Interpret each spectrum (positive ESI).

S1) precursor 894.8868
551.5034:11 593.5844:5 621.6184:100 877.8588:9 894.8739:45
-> Tentative composition C57H116NO5+. Elutes at 11.8 min.
Annotated peaks: 593.5844 C39H77O3+; 621.6184 C41H81O3+; 877.8588 C57H113O5+ loss of NH3

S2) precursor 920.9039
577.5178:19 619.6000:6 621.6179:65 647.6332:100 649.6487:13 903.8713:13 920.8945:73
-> Tentative composition C59H118NO5+. Elutes at 11.9 min.
Annotated peaks: 619.6000 C41H79O3+; 621.6179 C41H81O3+; 647.6332 C43H83O3+; 649.6487 C43H85O3+; 903.8713 C59H115O5+ loss of NH3; 920.8945 C59H118NO5+ precursor

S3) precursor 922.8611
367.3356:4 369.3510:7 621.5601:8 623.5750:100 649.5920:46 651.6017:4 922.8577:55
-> No annotation. Elutes at 11.9 min.

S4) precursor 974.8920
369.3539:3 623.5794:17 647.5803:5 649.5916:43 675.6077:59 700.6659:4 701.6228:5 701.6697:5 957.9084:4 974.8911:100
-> Unknown. Elutes at 11.9 min.

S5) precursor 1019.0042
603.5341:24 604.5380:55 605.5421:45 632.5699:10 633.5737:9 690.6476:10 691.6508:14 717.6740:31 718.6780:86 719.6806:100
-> Not annotated. Elutes at 11.9 min.

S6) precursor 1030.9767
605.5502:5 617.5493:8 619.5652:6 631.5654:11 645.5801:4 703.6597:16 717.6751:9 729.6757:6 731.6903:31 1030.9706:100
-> C66H128NO6+; most likely C66H124O6 as [M+NH4]+. No structure assigned. Class: Glycerolipids. Confidence 0.94. Elutes at 12.0 min.
Annotated peaks: 605.5502 C39H73O4+; 617.5493 C40H73O4+; 619.5652 C40H75O4+; 631.5654 C41H75O4+; 645.5801 C42H77O4+; 703.6597 C46H87O4+; 717.6751 C47H89O4+; 729.6757 C48H89O4+; 731.6903 C48H91O4+; 1030.9706 C66H128NO6+ precursor

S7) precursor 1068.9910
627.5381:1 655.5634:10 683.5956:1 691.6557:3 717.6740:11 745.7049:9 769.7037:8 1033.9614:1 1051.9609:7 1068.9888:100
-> C69H130NO6+; most likely C69H126O6 as [M+NH4]+. No structure assigned. Class: Glycerolipids. Confidence 0.90. Elutes at 12.2 min.
Annotated peaks: 627.5381 C41H71O4+; 655.5634 C43H75O4+; 683.5956 C45H79O4+; 717.6740 C47H89O4+; 745.7049 C49H93O4+; 769.7037 C51H93O4+; 1033.9614 C69H125O5+ loss of H2O + NH3; 1051.9609 C69H127O6+ loss of NH3; 1068.9888 C69H130NO6+ precursor

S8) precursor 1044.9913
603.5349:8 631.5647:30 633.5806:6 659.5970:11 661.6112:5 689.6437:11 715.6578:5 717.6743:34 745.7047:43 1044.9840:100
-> Tentative composition C67H130NO6+. Elutes at 12.2 min.
Annotated peaks: 603.5349 C39H71O4+; 631.5647 C41H75O4+; 633.5806 C41H77O4+; 659.5970 C43H79O4+; 661.6112 C43H81O4+; 689.6437 C45H85O4+; 715.6578 C47H87O4+; 717.6743 C47H89O4+; 745.7047 C49H93O4+; 1044.9840 C67H130NO6+ precursor

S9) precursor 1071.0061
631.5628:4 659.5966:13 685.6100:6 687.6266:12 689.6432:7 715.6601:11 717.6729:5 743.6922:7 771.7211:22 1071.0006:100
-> Tentative composition C69H132NO6+. Elutes at 12.2 min.
Annotated peaks: 631.5628 C41H75O4+; 659.5966 C43H79O4+; 685.6100 C45H81O4+; 687.6266 C45H83O4+; 689.6432 C45H85O4+; 715.6601 C47H87O4+; 717.6729 C47H89O4+; 743.6922 C49H91O4+; 771.7211 C51H95O4+; 1071.0006 C69H132NO6+ precursor

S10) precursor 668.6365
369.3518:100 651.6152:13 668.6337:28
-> cholesteryl ester; CE 18:1; C45H78O2; [M+NH4]+. Double-bond position and branching are not determined. Elutes at 12.3 min.
Annotated peaks: 369.3518 C27H45+; 668.6337 C45H82NO2+ precursor

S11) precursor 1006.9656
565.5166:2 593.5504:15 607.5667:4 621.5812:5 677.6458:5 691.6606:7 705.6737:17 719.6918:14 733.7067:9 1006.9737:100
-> Tentative composition C64H128NO6+. Elutes at 12.4 min.
Annotated peaks: 565.5166 C36H69O4+; 593.5504 C38H73O4+; 607.5667 C39H75O4+; 621.5812 C40H77O4+; 677.6458 C44H85O4+; 691.6606 C45H87O4+; 705.6737 C46H89O4+; 719.6918 C47H91O4+; 733.7067 C48H93O4+; 1006.9737 C64H128NO6+ precursor

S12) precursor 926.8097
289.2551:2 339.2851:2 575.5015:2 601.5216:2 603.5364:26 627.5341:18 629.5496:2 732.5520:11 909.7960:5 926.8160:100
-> C59H108NO6+; most likely C59H104O6 as [M+NH4]+. No structure assigned. Confidence 0.98. Elutes at 12.5 min.
Annotated peaks: 289.2551 C20H33O+; 575.5015 C37H67O4+; 601.5216 C39H69O4+; 603.5364 C39H71O4+; 627.5341 C41H71O4+; 629.5496 C41H73O4+; 909.7960 C59H105O6+ loss of NH3; 926.8160 C59H108NO6+ precursor

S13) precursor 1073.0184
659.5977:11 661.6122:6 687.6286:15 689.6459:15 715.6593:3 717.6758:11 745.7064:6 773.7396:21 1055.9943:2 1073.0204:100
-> Tentative composition C69H134NO6+. Elutes at 12.6 min.
Annotated peaks: 659.5977 C43H79O4+; 661.6122 C43H81O4+; 687.6286 C45H83O4+; 689.6459 C45H85O4+; 715.6593 C47H87O4+; 717.6758 C47H89O4+; 745.7064 C49H93O4+; 773.7396 C51H97O4+; 1055.9943 C69H131O6+ loss of NH3; 1073.0204 C69H134NO6+ precursor

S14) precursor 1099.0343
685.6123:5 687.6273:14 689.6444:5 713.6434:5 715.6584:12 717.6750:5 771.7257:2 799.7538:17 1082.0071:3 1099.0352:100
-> C71H136NO6+; most likely C71H132O6 as [M+NH4]+. No structure assigned. Confidence 0.99. Elutes at 12.6 min.
Annotated peaks: 685.6123 C45H81O4+; 687.6273 C45H83O4+; 689.6444 C45H85O4+; 713.6434 C47H85O4+; 715.6584 C47H87O4+; 717.6750 C47H89O4+; 771.7257 C51H95O4+; 799.7538 C53H99O4+; 1082.0071 C71H133O6+ loss of NH3; 1099.0352 C71H136NO6+ precursor

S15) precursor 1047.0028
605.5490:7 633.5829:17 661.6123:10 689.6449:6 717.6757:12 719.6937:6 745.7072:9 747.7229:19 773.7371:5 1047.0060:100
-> Tentative composition C67H132NO6+. Elutes at 12.7 min.
Annotated peaks: 605.5490 C39H73O4+; 633.5829 C41H77O4+; 661.6123 C43H81O4+; 689.6449 C45H85O4+; 717.6757 C47H89O4+; 719.6937 C47H91O4+; 745.7072 C49H93O4+; 747.7229 C49H95O4+; 773.7371 C51H97O4+; 1047.0060 C67H132NO6+ precursor

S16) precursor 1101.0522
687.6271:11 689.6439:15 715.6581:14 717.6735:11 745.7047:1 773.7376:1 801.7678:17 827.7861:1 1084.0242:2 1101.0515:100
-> Tentative composition C71H138NO6+. Elutes at 13.0 min.
Annotated peaks: 687.6271 C45H83O4+; 689.6439 C45H85O4+; 715.6581 C47H87O4+; 717.6735 C47H89O4+; 745.7047 C49H93O4+; 773.7376 C51H97O4+; 801.7678 C53H101O4+; 827.7861 C55H103O4+; 1084.0242 C71H135O6+ loss of NH3; 1101.0515 C71H138NO6+ precursor

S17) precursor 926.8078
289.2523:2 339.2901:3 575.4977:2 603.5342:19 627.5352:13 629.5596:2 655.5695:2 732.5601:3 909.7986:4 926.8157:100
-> C59H108NO6+; most likely C59H104O6 as [M+NH4]+. No structure assigned. Confidence 0.97. Elutes at 13.5 min.
Annotated peaks: 289.2523 C20H33O+; 339.2901 C21H39O3+; 603.5342 C39H71O4+; 627.5352 C41H71O4+; 655.5695 C43H75O4+; 909.7986 C59H105O6+ loss of NH3; 926.8157 C59H108NO6+ precursor

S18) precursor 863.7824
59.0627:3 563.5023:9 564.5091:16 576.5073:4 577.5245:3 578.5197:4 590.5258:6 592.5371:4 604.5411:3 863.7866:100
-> Formula only (level 4): C53H99NO6, [M+NH4]+. Elutes at 14.9 min.
Annotated peaks: 577.5245 C37H69O4+; 578.5197 C36H68NO4+; 863.7866 C53H103N2O6+ precursor

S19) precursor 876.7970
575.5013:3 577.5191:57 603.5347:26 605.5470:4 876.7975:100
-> C55H106NO6+; most likely C55H102O6 as [M+NH4]+. No structure assigned. Class: Glycerolipids. Confidence 0.99. Elutes at 16.6 min.
Annotated peaks: 575.5013 C37H67O4+; 577.5191 C37H69O4+; 603.5347 C39H71O4+; 605.5470 C39H73O4+; 876.7975 C55H106NO6+ precursor

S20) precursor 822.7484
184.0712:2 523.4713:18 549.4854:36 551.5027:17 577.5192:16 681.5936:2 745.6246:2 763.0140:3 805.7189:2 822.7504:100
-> C51H100NO6+; most likely C51H96O6 as [M+NH4]+. No structure assigned. Confidence 0.97. Elutes at 17.5 min.
Annotated peaks: 523.4713 C33H63O4+; 549.4854 C35H65O4+; 551.5027 C35H67O4+; 577.5192 C37H69O4+; 822.7504 C51H100NO6+ precursor

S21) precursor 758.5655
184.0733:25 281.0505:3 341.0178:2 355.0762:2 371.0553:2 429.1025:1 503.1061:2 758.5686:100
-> Lipid PC 34:2 (C42H80NO8P, [M+H]+); chains and positions are not fixed. Confidence 0.92. Elutes at 17.6 min.
Annotated peaks: 184.0733 C5H15NO4P+; 758.5686 C42H81NO8P+ precursor

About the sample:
Organism: Homo sapiens
Material: cultured liver cells
Strain: HepG2
Method: positive mode QTOF
Dataset: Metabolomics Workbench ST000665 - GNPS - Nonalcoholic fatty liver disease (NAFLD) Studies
